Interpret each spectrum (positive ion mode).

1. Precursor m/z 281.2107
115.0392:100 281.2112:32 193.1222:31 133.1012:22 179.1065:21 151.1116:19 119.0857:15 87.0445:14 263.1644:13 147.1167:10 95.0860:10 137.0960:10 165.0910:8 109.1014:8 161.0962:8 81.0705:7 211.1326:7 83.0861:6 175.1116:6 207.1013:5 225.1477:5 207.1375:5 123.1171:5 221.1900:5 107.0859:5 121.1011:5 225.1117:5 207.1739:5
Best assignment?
Main product ions: 193.1222 C12H17O2+, 179.1065 C11H15O2+, 151.1116 C10H15O+, 119.0857 C9H11+, 115.0392 C5H7O3+, 87.0445 C4H7O2+. Ion formula C17H29O3+; adduct and structure open. Confidence 0.96. RT = 589 s

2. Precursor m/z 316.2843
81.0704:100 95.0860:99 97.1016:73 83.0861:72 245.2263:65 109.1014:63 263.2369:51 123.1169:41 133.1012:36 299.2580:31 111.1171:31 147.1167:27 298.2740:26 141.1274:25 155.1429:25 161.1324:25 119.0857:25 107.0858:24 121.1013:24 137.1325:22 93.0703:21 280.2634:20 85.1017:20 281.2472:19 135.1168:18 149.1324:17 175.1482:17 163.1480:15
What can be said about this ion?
Peaks explained: 245.2263 C18H29+, 109.1014 C8H13+, 97.1016 C7H13+, 95.0860 C7H11+, 83.0861 C6H11+, 81.0704 C6H9+. Ion formula C18H38NO3+; adduct and structure open. Confidence 1.00. RT = 569 s

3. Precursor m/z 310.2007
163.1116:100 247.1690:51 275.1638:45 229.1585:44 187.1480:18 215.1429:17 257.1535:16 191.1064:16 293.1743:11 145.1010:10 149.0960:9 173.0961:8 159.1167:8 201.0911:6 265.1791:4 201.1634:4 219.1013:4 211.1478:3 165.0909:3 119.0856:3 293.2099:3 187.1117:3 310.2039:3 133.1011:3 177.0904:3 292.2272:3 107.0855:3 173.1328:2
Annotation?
Fragment formulas: 247.1690 C16H23O2+, 163.1116 C11H15O+. C17H28NO4+; most likely C17H24O4 as [M+NH4]+. No structure assigned. Confidence 0.99. RT = 574 s.
Chance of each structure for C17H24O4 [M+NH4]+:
  C=CCC1C(=O)OC2OC3(C)CCC4C(C)CCC1C24O3: 10%
  not listed: 90%

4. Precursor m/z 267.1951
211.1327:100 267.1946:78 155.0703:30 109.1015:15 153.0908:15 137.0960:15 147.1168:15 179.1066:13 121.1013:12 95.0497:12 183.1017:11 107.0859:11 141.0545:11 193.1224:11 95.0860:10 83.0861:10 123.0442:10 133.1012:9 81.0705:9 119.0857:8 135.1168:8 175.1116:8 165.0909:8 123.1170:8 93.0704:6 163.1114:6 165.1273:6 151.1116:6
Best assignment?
Ion formula C16H27O3+; adduct and structure open. Confidence 1.00. RT = 595 s

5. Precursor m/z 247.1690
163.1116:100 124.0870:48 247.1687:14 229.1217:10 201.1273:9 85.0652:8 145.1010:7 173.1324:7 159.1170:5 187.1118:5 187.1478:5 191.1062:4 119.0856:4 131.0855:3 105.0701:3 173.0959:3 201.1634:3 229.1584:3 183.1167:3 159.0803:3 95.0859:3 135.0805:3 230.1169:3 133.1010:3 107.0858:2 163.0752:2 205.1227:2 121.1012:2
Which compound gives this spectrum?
Ion formula C16H23O2+; adduct and structure open. Confidence 1.00. RT = 574 s

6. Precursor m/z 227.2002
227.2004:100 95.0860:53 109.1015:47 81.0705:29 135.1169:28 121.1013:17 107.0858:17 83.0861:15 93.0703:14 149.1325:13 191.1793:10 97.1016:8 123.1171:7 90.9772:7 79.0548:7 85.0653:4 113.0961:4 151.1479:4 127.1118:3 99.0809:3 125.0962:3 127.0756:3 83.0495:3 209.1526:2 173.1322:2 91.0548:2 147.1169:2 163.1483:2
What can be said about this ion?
C14H27O2+; most likely C14H26O2 as [M+H]+. No structure assigned. Confidence 0.96. RT = 595 s

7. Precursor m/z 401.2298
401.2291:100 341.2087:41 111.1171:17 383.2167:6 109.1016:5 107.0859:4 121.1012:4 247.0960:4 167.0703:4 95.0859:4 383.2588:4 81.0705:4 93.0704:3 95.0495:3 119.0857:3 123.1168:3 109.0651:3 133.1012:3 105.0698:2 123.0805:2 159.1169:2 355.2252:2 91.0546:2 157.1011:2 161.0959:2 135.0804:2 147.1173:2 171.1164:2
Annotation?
C22H34NaO5+; most likely C22H34O5 as [M+Na]+. No structure assigned. Confidence 0.97. RT = 598 s

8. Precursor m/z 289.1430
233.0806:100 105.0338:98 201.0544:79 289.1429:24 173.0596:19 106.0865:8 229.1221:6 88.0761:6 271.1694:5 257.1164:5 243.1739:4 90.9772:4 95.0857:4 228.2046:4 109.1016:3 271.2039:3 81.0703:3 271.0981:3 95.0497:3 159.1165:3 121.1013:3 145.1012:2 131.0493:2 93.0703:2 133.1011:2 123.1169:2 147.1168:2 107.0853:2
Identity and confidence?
Ion formula C17H21O4+; adduct and structure open. Confidence 0.99. RT = 581 s

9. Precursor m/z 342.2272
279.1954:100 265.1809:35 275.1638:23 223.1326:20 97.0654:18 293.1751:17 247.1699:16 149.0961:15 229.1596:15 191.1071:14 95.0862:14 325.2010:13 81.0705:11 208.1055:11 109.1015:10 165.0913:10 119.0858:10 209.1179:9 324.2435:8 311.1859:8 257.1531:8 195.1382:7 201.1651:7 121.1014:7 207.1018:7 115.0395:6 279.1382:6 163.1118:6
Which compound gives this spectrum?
C18H32NO5+; most likely C18H28O5 as [M+NH4]+. No structure assigned. Confidence 0.95. RT = 600 s

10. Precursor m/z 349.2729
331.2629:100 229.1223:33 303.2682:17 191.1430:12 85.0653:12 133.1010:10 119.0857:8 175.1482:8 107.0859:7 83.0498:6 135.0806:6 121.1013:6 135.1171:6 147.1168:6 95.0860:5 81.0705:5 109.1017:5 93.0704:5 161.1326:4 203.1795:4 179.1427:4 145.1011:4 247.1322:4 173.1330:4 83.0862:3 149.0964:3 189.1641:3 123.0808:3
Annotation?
Ion formula C22H37O3+; adduct and structure open. Confidence 1.00. RT = 606 s.
Chance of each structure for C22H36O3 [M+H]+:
  CC=Cc1oc(CCCCCCCCCCCCC(=O)O)c(C)c1C (in silico): 6%
  CCCC=Cc1oc(CCCCCCCCCCC(=O)O)c(C)c1C: 6%
  not listed: 88%

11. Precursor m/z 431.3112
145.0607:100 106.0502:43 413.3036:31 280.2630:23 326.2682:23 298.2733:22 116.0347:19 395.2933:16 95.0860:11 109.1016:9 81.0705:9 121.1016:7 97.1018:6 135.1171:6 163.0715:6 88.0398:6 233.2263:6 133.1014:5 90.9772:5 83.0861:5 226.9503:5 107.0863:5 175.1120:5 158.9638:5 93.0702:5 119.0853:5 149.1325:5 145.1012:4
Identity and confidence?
C22H43N2O6+; most likely C22H42N2O6 as [M+H]+. No structure assigned. Confidence 0.99. RT = 616 s

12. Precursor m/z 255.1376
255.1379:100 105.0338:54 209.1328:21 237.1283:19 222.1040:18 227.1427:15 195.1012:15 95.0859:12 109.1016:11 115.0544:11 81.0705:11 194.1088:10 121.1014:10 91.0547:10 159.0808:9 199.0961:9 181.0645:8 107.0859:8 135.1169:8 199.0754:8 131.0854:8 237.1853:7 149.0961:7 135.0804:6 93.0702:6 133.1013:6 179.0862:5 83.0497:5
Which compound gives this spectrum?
Ion formula C17H19O2+; adduct and structure open. Confidence 1.00. RT = 596 s

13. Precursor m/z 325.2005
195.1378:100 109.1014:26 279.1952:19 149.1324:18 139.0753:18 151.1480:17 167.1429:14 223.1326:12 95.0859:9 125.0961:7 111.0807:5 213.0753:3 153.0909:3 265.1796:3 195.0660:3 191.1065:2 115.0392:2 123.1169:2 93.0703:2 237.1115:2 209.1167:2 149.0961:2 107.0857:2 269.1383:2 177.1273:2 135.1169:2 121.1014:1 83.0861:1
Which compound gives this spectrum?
Fragments: 279.1952 C17H27O3+, 195.1378 C12H19O2+, 151.1480 C11H19+, 149.1324 C11H17+, 139.0753 C8H11O2+, 109.1014 C8H13+. Ion formula C18H29O5+; adduct and structure open. Confidence 0.99. RT = 587 s

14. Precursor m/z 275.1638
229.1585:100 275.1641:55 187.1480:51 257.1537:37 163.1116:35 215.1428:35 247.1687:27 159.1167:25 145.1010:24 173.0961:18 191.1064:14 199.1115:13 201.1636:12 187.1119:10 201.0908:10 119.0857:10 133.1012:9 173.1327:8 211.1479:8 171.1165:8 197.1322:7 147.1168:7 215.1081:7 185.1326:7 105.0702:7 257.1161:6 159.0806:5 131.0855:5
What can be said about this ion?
Ion formula C17H23O3+; adduct and structure open. Confidence 1.00. RT = 574 s

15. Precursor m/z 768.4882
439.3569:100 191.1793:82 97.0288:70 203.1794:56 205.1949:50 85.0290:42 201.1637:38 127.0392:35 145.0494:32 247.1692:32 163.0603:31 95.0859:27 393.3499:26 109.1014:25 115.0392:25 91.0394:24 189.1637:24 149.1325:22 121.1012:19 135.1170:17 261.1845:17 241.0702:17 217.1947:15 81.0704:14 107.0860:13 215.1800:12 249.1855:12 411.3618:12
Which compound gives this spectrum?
Fragments: 439.3569 C30H47O2+, 191.1793 C14H23+. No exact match. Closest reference: Zingibroside R1, CC1(C)CCC2(C(=O)O)CCC3(C)C(=CCC4C5(C)CCC(OC6OC(C(=O)O)C(O)C(O)C6OC6OC(CO)C(O)C(O)C6O)C(C)(C)C5CCC43C)C2C1 ([M+NH4]+ 812.4791), shifted by -43.9898 (-CO2). So [M+NH4]+ of C41H66O12. Most simply a carboxyl group missing, position undetermined. The scaffold is a hypothesis. RT = 589 s

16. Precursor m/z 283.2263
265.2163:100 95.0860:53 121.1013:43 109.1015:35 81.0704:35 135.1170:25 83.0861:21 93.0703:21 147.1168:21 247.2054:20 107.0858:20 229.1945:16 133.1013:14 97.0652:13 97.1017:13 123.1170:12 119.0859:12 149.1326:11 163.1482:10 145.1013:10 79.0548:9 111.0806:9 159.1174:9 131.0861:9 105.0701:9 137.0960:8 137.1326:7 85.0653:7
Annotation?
Ion formula C17H31O3+; adduct and structure open. Confidence 0.99. RT = 618 s

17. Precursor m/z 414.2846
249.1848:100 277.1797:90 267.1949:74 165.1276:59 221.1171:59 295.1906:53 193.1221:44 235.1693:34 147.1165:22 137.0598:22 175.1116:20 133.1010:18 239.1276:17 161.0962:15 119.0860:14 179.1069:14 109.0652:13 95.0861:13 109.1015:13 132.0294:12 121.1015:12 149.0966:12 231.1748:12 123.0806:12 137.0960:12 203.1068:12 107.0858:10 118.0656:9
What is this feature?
C22H40NO6+; most likely C22H36O6 as [M+NH4]+. No structure assigned. Confidence 0.93. RT = 612 s

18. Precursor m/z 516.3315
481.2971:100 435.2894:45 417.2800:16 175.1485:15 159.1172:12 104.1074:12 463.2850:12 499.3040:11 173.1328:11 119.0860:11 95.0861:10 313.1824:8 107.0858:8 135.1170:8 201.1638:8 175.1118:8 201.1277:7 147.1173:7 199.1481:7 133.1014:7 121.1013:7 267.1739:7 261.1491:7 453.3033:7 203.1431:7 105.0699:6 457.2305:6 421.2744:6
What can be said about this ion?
Ion formula C30H46NO6+; adduct and structure open. Confidence 0.98. RT = 595 s

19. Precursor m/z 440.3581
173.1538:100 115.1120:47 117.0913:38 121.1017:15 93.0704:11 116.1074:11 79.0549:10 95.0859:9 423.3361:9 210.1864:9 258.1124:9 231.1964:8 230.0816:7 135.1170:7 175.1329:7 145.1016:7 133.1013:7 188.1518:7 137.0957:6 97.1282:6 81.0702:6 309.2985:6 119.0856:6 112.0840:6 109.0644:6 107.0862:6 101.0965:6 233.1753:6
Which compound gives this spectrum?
C22H50NO7+; most likely C22H46O7 as [M+NH4]+. No structure assigned. Class: Organooxygen compounds. Confidence 0.94. RT = 602 s.
Chance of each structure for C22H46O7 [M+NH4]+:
  CCCCOCC(C)OCC(C)OCC(C)OCC(C)OCC(C)OCC(C)O: 24%
  CCCCOC(C)COC(C)COC(C)COC(C)COC(C)COC(C)CO: 7%
  not listed: 69%

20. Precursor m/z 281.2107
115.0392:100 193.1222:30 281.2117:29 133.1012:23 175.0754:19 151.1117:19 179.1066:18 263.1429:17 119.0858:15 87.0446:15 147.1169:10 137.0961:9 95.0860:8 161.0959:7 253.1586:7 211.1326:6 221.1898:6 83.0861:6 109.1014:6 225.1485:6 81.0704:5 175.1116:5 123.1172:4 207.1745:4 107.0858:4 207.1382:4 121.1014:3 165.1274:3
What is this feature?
Ion formula C17H29O3+; adduct and structure open. Confidence 0.96. RT = 614 s

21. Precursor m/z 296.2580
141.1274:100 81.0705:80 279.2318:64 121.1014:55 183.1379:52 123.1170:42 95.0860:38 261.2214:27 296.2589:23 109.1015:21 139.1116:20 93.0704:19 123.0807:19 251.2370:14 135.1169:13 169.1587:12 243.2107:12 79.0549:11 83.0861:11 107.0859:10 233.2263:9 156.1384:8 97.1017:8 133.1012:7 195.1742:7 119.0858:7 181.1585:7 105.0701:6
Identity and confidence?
Ion formula C18H34NO2+; adduct and structure open. Confidence 1.00. RT = 614 s

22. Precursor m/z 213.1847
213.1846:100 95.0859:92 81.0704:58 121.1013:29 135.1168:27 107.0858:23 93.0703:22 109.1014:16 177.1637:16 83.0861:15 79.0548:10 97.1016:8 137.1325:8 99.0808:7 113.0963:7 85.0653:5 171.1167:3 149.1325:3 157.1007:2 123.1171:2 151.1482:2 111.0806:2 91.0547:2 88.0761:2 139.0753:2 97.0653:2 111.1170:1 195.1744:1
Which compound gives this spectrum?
Fragment formulas: 135.1168 C10H15+, 95.0859 C7H11+, 81.0704 C6H9+. C13H25O2+; most likely C13H24O2 as [M+H]+. No structure assigned. Confidence 0.89. RT = 570 s

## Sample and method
Source given for the study: environmental samples
Acquired on: Q Exactive
Study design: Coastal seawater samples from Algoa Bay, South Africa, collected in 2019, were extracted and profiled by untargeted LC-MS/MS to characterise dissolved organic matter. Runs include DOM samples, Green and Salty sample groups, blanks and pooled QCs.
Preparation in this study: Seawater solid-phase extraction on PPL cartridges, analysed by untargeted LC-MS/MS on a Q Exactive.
Sample metadata: extract: PPL solid-phase extraction; material: coastal sea water DOM
Study: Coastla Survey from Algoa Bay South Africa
